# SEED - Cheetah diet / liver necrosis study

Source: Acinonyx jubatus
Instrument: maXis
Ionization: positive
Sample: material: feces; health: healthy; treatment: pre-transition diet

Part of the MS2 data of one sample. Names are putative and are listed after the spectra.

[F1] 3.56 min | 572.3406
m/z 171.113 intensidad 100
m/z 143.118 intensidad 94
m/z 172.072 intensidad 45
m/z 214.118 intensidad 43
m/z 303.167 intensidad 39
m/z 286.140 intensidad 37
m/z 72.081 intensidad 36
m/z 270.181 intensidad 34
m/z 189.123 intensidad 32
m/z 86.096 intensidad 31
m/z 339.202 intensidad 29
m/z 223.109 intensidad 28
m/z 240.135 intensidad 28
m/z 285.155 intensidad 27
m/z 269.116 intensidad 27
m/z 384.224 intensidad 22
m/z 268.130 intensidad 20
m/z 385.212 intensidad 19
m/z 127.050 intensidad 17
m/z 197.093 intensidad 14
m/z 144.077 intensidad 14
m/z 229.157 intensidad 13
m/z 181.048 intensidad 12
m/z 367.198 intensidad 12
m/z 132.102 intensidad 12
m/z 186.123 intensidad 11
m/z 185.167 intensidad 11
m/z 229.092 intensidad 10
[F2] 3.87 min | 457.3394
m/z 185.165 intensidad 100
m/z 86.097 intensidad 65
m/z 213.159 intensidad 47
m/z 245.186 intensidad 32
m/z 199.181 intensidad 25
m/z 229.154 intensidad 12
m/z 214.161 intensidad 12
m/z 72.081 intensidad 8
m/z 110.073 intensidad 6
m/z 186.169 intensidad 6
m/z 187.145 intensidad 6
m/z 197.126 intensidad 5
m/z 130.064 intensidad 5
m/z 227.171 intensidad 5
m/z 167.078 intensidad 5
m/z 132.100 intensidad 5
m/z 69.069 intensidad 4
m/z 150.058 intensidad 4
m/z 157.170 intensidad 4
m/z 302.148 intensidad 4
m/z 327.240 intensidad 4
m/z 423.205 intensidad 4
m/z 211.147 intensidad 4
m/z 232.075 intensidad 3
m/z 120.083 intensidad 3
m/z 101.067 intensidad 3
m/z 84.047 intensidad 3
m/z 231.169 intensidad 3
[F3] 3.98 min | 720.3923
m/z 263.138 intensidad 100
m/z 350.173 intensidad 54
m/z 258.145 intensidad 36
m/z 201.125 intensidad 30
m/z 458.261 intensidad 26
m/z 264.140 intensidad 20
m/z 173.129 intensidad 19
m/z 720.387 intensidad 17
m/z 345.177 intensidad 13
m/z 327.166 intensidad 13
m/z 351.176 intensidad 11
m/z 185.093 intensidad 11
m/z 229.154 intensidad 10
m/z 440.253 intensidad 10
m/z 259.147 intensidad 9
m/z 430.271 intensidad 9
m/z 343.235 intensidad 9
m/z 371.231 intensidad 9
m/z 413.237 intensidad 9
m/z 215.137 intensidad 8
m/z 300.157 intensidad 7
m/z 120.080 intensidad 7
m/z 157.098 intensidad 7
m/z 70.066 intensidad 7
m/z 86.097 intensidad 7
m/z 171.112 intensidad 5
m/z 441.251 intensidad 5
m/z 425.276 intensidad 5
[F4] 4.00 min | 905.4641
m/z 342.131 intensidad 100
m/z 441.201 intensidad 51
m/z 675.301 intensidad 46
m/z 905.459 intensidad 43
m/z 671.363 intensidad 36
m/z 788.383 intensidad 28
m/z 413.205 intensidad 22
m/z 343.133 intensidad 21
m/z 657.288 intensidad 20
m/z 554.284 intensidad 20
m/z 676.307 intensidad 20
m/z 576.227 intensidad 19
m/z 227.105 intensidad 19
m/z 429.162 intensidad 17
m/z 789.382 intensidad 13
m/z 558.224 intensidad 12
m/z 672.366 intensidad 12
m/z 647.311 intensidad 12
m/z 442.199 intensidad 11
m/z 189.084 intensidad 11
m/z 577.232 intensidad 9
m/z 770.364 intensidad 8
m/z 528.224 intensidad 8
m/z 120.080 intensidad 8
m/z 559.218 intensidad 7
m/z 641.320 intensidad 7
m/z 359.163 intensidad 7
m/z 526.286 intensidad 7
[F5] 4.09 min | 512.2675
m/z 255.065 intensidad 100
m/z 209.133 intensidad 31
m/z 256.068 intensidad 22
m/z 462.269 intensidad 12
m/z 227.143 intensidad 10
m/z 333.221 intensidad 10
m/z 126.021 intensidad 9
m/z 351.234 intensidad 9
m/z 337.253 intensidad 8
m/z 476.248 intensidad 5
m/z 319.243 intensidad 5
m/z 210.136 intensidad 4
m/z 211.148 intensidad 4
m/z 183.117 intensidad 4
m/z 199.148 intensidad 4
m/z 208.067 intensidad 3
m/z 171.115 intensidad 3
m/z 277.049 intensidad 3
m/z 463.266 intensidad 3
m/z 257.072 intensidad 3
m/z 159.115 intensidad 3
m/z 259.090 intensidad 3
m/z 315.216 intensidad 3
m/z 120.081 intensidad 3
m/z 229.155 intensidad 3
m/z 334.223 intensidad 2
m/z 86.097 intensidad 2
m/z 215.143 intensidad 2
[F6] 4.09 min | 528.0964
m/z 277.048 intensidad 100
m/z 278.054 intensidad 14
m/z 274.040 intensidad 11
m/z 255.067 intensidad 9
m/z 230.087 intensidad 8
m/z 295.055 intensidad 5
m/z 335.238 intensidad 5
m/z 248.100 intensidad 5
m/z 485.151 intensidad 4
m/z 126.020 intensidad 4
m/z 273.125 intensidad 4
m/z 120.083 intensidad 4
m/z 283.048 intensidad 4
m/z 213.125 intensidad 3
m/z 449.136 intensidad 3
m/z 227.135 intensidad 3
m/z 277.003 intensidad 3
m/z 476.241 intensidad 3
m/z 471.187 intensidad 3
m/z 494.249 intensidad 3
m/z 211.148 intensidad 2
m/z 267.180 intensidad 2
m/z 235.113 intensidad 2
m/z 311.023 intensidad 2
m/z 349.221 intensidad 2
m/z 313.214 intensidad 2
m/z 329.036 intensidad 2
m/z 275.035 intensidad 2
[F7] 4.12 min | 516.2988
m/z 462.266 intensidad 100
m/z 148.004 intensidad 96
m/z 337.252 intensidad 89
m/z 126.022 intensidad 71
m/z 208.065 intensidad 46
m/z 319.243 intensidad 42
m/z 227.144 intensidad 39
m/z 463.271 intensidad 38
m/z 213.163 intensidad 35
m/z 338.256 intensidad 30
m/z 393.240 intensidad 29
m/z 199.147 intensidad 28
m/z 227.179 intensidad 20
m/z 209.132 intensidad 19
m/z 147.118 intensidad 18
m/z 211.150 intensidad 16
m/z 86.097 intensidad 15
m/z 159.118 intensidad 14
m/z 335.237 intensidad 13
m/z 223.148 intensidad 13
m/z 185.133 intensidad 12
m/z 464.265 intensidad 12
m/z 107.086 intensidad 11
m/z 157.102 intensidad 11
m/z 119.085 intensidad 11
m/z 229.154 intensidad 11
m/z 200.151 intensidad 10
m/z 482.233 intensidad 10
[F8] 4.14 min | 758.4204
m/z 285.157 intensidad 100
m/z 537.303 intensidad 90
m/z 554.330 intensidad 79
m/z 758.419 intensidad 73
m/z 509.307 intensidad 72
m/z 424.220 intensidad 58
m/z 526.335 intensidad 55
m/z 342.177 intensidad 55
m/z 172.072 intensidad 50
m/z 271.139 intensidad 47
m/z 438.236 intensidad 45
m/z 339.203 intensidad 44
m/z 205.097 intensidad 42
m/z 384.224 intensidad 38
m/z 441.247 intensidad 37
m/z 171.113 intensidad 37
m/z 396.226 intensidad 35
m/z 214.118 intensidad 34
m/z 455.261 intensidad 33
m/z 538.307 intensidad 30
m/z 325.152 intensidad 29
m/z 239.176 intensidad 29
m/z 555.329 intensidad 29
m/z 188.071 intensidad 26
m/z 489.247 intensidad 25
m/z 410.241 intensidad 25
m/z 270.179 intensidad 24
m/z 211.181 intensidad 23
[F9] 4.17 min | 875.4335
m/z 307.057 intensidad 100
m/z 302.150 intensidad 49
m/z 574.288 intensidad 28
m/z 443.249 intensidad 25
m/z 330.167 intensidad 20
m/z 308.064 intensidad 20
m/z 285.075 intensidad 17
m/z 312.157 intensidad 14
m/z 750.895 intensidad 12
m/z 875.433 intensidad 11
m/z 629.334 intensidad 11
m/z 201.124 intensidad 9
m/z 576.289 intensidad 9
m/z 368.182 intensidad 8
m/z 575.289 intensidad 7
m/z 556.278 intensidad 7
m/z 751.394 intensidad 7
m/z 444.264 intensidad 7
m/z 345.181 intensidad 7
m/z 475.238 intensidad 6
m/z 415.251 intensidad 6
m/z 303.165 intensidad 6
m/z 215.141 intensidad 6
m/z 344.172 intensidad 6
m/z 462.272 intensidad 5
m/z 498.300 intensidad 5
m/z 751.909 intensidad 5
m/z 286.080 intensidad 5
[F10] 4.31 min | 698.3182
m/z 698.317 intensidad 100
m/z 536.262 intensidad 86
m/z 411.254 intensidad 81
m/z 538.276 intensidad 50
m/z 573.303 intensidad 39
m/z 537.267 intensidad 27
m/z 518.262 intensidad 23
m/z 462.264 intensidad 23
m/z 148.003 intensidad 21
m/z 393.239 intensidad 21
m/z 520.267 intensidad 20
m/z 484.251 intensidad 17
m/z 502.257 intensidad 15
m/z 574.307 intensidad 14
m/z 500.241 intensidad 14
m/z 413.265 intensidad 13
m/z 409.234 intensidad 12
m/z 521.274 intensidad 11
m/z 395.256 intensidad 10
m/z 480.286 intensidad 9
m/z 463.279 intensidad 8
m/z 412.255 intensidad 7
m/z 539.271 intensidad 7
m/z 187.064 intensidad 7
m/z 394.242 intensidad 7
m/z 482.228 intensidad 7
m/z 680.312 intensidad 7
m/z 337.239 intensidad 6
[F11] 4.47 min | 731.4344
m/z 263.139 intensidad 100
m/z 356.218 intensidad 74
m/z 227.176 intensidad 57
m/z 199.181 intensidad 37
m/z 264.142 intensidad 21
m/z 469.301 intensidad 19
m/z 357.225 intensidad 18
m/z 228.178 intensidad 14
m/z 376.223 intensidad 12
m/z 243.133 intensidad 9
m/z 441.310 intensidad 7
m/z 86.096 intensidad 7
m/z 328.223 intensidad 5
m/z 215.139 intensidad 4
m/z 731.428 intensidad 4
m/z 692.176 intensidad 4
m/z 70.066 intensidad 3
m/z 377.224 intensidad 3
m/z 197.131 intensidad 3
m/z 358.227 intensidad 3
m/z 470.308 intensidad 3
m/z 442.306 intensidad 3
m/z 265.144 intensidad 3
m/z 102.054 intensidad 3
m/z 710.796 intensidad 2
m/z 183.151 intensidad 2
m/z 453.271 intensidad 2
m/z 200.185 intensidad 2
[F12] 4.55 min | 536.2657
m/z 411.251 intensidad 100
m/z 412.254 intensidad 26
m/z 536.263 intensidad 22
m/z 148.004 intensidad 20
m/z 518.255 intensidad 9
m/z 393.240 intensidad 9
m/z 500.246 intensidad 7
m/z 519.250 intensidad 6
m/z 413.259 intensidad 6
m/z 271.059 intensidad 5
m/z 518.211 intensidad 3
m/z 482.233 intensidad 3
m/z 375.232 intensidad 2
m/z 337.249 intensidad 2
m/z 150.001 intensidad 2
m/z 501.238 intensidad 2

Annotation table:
F1 (572.3406): Likely formula C25H45N7O8 ([M+H]+, ion C25H46N7O8+).
Peak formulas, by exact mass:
  72.081 = C4H10N+
  86.096 = C5H12N+
  127.050 = C5H7N2O2+
  132.102 = C6H14NO2+
  143.118 = C7H15N2O+
  144.077 = C5H10N3O2+
  171.113 = C8H15N2O2+
  172.072 = C6H10N3O3+
  181.048 = C7H7N3O3+•
  186.123 = C8H16N3O2+
  189.123 = C8H17N2O3+
  214.118 = C9H16N3O3+
  223.109 = C11H15N2O3+
  229.092 = C7H17O8+
  229.157 = C14H19N3+•
  240.135 = C11H18N3O3+
  269.116 = C13H13N6O+
  270.181 = C13H24N3O3+
  303.167 = C12H23N4O5+
  367.198 = C17H27N4O5+
  384.224 = C17H30N5O5+
  385.212 = C22H29N2O4+
F2 (457.3394): Likely formula C23H44N4O5 ([M+H]+, ion C23H45N4O5+). Confidence 0.97.
Peak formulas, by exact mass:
  69.069 = C5H9+
  72.081 = C4H10N+
  86.097 = C5H12N+
  185.165 = C10H21N2O+
  187.145 = C9H19N2O2+
  197.126 = C5H17N4O4+
  199.181 = C11H23N2O+
  213.159 = C11H21N2O2+
  229.154 = C11H21N2O3+
  245.186 = C12H25N2O3+
F3 (720.3923): Likely formula C34H53N7O10 ([M+H]+, ion C34H54N7O10+).
Peak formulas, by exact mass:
  70.066 = C4H8N+
  86.097 = C5H12N+
  120.080 = C8H10N+
  157.098 = C7H13N2O2+
  171.112 = C8H15N2O2+
  173.129 = C8H17N2O2+
  201.125 = C9H17N2O3+
  258.145 = C11H20N3O4+
  300.157 = C14H18N7O+
  327.166 = C14H23N4O5+
  345.177 = C14H25N4O6+
  350.173 = C18H20N7O+
  413.237 = C14H33N6O8+
  458.261 = C20H36N5O7+
  720.387 = C34H54N7O10+ precursor
F4 (905.4641): Unassigned.
F5 (512.2675): Composition C26H42NO7S+; not identified further. Confidence 0.97.
Peak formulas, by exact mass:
  209.133 = C16H17+
  227.143 = C16H19O+
  255.065 = C15H11O4+
  333.221 = C24H29O+
  337.253 = C24H33O+
  476.248 = C26H38NO5S+
F6 (528.0964): Not annotated.
F7 (516.2988): Taurocholic acid, CC(CCC(=O)NCCS(=O)(=O)O)C1CCC2C3C(O)CC4CC(O)CCC4(C)C3CC(O)C12C or a close isomer (C26H45NO7S, [M+H]+). Likely class: Steroids and steroid derivatives.
Peak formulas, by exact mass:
  86.097 = C5H12N+
  107.086 = C8H11+
  119.085 = C9H11+
  126.022 = C2H8NO3S+
  147.118 = C11H15+
  157.102 = C12H13+
  159.118 = C12H15+
  185.133 = C14H17+
  209.132 = C16H17+
  213.163 = C16H21+
  223.148 = C17H19+
  227.144 = C16H19O+
  319.243 = C24H31+
  335.237 = C24H31O+
  337.252 = C24H33O+
  462.266 = C26H40NO4S+
Possible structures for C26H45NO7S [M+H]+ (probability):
  CC(CCC(=O)NCCS(=O)(=O)O)C1CCC2C3(O)CCC4CC(O)CCC4(C)C3CC(O)C12C 6%
  Taurocholic acid, CC(CCC(=O)NCCS(=O)(=O)O)C1CCC2C3C(O)CC4CC(O)CCC4(C)C3CC(O)C12C 5%
  other 89%
F8 (758.4204): Likely formula C36H55N9O9 ([M+H]+, ion C36H56N9O9+). Likely class: Polypeptides.
Peak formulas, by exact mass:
  171.113 = C8H15N2O2+
  172.072 = C6H10N3O3+
  188.071 = C11H10NO2+
  205.097 = C11H13N2O2+
  211.181 = C12H23N2O+
  214.118 = C9H16N3O3+
  239.176 = C13H23N2O2+
  270.179 = C9H20N9O+
  325.152 = C15H17N8O+
  342.177 = C14H24N5O5+
  396.226 = C19H26N9O+
  455.261 = C20H35N6O6+
  526.335 = C24H44N7O6+
  537.303 = C25H41N6O7+
  554.330 = C25H44N7O7+
  758.419 = C36H56N9O9+ precursor
F9 (875.4335): No annotation.
F10 (698.3182): Likely formula C32H53NO12S ([M+Na]+, ion C32H53NNaO12S+). Likely class: Steroids and steroid derivatives. Confidence 0.92.
Peak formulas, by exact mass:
  395.256 = C24H36NaO3+
  411.254 = C21H40NaO4S+
  484.251 = C26H39NNaO4S+
  518.262 = C21H44NO11S+
  573.303 = C30H46NaO9+
  698.317 = C32H53NNaO12S+ precursor
F11 (731.4344): Not annotated.
F12 (536.2657): C26H43NO7S, [M+Na]+, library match (level 2). SMILES CC(CCC(=O)NCCS(=O)(=O)O)C1CCC2C3C(O)CC4CC(=O)CCC4(C)C3CC(O)C12C.
Peak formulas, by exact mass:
  148.004 = C2H7NNaO3S+
  411.251 = C24H36NaO4+
  518.255 = C26H41NNaO6S+
  536.263 = C26H43NNaO7S+ precursor
